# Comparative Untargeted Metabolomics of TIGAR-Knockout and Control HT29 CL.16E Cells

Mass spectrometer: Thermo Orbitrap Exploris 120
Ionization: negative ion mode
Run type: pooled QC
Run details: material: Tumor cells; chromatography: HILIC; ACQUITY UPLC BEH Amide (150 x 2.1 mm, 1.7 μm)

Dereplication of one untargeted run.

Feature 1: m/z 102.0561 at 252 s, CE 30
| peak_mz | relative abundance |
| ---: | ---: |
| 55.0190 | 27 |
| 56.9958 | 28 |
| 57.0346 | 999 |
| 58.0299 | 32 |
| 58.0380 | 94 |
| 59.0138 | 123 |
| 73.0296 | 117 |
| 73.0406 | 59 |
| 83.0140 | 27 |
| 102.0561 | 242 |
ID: Ion C4H8NO2-, likely [M-H]- of C4H9NO2; structure open. (p = 0.96).
Structure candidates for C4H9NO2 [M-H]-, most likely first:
  gamma-Aminobutyric acid, NCCCC(=O)O 0.15
  2-hydroxybutanamide, CCC(O)C(N)=O 0.06
  something else 0.79

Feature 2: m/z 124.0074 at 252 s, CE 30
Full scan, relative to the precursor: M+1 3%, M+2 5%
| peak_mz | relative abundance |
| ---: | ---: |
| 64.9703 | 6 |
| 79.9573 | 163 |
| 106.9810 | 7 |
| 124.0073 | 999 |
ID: The ion is C2H6NO3S-. (p = 1.00)

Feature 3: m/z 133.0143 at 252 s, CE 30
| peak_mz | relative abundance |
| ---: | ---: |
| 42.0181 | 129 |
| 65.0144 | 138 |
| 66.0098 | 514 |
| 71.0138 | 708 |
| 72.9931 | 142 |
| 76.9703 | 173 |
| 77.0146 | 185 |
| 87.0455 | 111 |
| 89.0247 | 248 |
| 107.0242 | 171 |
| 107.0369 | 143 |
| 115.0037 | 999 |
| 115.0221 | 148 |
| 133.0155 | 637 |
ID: The ion is C4H5O5-. (p = 1.00)

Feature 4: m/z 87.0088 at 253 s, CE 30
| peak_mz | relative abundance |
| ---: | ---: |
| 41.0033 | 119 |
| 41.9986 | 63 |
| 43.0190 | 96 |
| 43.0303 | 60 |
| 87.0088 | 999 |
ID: The ion is C3H3O3-. (p = 1.00)

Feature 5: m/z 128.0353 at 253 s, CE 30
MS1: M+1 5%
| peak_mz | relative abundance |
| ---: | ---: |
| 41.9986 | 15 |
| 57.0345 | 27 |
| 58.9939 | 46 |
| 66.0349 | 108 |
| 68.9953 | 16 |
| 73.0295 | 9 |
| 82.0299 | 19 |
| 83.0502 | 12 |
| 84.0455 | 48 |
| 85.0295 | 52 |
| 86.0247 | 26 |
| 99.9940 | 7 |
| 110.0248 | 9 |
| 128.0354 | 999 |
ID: The ion is C5H6NO3-. (p = 1.00)

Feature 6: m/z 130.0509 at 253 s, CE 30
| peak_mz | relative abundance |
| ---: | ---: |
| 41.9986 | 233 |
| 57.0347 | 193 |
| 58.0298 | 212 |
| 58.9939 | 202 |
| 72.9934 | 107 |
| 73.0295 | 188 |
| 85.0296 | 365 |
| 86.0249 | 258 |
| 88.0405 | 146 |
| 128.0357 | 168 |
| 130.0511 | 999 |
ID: The ion is C5H8NO3-. (p = 1.00)

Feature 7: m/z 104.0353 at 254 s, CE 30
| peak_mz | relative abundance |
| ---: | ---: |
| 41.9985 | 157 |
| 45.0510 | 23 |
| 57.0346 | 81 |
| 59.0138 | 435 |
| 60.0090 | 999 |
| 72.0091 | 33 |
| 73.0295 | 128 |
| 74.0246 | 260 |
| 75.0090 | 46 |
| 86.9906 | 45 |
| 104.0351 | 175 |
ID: Ion C3H6NO3-, likely [M-H]- of C3H7NO3; structure open. (p = 0.96).
Structure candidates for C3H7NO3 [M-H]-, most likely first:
  2-nitro-1-propanol, CC(CO)[N+](=O)[O-] 0.15
  SERINE, NC(CO)C(=O)O 0.10
  3-Nitropropanol, O=[N+]([O-])CCCO 0.03
  N,N-bis(hydroxymethyl)formamide, O=CN(CO)CO 0.03
  something else 0.69

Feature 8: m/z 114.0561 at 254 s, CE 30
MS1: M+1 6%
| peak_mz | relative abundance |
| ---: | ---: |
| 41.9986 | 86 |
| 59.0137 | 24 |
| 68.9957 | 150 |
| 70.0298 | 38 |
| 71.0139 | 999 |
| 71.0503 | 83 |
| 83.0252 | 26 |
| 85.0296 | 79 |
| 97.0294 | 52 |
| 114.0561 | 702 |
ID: The ion is C5H8NO2-. (p = 1.00)

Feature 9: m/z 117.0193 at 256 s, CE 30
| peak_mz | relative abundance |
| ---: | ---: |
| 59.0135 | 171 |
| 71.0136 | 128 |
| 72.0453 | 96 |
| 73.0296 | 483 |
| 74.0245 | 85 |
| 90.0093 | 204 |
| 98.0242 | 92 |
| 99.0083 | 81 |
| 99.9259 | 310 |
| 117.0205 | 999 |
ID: The ion is C4H5O4-. (p = 1.00)

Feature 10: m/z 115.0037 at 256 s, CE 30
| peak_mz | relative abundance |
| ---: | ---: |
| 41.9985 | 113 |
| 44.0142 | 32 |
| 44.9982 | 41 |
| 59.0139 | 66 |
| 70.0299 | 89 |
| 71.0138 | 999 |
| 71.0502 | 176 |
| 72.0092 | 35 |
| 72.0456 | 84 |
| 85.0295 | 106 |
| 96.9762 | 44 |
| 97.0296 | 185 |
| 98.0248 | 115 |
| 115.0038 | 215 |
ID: The ion is C4H3O4-. (p = 1.00)

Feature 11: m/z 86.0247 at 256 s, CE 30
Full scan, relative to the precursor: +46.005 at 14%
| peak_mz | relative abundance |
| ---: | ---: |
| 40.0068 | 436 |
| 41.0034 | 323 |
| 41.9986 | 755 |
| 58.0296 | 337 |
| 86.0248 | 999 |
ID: The ion is C3H4NO2-. (p = 0.99)

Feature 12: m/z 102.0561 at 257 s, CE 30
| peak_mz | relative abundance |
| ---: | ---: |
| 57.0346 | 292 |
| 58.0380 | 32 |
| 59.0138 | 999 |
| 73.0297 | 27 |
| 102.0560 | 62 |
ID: Ion C4H8NO2-, likely [M-H]- of C4H9NO2; structure open. (p = 0.98).
Structure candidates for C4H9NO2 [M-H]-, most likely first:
  gamma-Aminobutyric acid, NCCCC(=O)O 0.23
  something else 0.77

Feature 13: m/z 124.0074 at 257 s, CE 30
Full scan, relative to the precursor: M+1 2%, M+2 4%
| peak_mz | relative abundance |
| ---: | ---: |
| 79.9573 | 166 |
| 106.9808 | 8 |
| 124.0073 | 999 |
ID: The ion is C2H6NO3S-. (p = 1.00)

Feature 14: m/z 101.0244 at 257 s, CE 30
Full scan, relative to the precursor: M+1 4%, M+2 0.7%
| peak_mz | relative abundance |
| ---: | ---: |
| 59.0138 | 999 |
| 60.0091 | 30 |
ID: The ion is C4H5O3-. (p = 1.00)

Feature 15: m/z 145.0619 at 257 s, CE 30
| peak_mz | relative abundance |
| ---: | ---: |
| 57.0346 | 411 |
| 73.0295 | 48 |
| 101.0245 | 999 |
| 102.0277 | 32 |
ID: The ion is C5H9N2O3-. (p = 0.95)

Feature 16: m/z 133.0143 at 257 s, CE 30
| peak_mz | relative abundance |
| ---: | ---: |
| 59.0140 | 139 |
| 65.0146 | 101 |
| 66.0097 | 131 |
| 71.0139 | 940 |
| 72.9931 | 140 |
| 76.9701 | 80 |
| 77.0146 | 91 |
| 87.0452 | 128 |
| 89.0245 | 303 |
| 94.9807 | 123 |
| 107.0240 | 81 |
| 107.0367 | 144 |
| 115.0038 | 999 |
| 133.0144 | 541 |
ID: The ion is C4H5O5-. (p = 1.00)

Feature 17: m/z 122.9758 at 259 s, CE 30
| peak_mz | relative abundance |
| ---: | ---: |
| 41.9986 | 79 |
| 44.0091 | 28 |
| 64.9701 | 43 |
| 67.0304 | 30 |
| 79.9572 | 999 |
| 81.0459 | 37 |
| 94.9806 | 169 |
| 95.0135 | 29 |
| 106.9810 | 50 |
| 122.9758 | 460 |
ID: The ion is C2H3O4S-. (p = 1.00)

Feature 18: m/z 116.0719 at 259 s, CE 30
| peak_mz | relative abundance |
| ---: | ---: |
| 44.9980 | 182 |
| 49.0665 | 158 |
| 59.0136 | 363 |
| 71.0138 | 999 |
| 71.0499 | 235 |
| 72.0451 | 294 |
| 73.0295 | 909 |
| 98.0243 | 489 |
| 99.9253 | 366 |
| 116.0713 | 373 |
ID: Ion C5H10NO2-, likely [M-H]- of C5H11NO2; structure open. (p = 0.95)

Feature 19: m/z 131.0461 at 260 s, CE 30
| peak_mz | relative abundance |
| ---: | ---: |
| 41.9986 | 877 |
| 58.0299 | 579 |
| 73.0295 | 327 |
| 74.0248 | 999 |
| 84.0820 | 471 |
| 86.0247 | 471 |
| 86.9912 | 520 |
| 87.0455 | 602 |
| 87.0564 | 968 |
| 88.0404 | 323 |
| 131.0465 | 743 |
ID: The ion is C4H7N2O3-. (p = 1.00)

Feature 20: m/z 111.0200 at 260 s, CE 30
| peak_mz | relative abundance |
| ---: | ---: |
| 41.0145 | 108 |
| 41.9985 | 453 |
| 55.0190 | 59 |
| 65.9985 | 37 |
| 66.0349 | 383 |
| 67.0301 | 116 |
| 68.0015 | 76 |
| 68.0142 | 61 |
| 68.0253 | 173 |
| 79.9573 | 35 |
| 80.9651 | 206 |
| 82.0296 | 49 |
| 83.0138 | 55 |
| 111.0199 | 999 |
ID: Ion C4H3N2O2-, likely [M-H]- of C4H4N2O2; structure open. (p = 0.98).
Structure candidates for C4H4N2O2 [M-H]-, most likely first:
  Uracil, O=c1cc[nH]c(=O)[nH]1 0.23
  5-methylimidazole-2,4-dione, CC1=NC(=O)NC1=O 0.08
  something else 0.69

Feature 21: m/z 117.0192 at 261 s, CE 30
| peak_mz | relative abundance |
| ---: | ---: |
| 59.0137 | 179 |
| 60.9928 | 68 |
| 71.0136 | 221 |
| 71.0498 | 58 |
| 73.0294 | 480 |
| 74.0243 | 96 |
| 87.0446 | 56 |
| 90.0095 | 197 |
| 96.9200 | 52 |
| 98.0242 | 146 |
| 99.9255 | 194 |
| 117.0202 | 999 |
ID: The ion is C4H5O4-. (p = 1.00)

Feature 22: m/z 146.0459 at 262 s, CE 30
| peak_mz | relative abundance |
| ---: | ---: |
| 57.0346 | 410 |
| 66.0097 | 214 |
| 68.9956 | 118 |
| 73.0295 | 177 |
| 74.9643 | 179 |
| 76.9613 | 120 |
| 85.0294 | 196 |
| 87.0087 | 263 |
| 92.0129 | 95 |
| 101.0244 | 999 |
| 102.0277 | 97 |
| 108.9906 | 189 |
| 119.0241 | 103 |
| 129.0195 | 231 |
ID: The ion is C5H8NO4-. (p = 1.00)

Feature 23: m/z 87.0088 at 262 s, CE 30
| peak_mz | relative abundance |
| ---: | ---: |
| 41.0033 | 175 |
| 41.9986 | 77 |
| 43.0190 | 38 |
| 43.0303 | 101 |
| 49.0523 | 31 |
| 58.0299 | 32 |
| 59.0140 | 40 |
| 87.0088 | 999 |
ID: The ion is C3H3O3-. (p = 1.00)

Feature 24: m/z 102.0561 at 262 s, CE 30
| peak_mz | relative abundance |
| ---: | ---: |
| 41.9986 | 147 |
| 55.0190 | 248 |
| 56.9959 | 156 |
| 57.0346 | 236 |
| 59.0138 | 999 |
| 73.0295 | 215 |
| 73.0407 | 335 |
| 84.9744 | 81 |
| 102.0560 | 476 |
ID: Ion C4H8NO2-, likely [M-H]- of C4H9NO2; structure open. (p = 0.94).
Structure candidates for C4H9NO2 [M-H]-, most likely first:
  gamma-Aminobutyric acid, NCCCC(=O)O 0.44
  something else 0.56

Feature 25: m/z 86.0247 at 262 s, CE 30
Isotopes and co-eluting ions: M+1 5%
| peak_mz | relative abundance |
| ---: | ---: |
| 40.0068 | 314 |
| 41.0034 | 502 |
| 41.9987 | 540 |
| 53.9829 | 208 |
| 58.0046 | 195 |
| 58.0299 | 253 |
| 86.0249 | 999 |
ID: The ion is C3H4NO2-. (p = 0.99)

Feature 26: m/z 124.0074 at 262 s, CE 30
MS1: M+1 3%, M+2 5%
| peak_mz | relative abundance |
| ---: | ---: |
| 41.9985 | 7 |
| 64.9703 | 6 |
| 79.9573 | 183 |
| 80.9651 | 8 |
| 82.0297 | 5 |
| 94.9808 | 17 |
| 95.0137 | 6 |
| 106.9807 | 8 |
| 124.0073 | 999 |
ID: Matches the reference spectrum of Taurine. Formula C2H7NO3S, ion [M-H]-, structure O=S(=O)(O)CCN. A positional isomer or stereoisomer could give the same spectrum.

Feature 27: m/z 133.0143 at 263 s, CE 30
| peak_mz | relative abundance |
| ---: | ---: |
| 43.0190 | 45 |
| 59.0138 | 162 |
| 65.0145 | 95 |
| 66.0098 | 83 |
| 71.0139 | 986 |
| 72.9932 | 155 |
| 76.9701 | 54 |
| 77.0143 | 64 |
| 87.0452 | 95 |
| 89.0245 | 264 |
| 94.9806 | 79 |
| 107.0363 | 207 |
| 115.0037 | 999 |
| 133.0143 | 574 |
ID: The ion is C4H5O5-. (p = 1.00)

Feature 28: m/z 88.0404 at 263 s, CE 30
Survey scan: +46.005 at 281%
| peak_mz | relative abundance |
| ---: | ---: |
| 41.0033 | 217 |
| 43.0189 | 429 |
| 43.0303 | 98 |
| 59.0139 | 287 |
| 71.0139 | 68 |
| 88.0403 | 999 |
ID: Unknown.

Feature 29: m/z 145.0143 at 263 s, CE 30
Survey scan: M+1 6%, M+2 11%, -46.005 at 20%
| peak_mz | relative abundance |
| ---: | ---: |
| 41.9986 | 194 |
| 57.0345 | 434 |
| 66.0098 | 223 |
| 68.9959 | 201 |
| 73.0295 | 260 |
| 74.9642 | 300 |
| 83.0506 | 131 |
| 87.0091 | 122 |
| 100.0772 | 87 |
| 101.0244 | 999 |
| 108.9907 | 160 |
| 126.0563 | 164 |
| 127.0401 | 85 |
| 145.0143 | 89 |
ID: The ion is C5H5O5-. (p = 1.00)

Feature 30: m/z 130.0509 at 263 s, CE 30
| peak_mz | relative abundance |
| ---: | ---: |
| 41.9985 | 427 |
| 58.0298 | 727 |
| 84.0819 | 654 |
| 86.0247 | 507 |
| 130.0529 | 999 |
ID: The ion is C5H8NO3-. (p = 1.00)
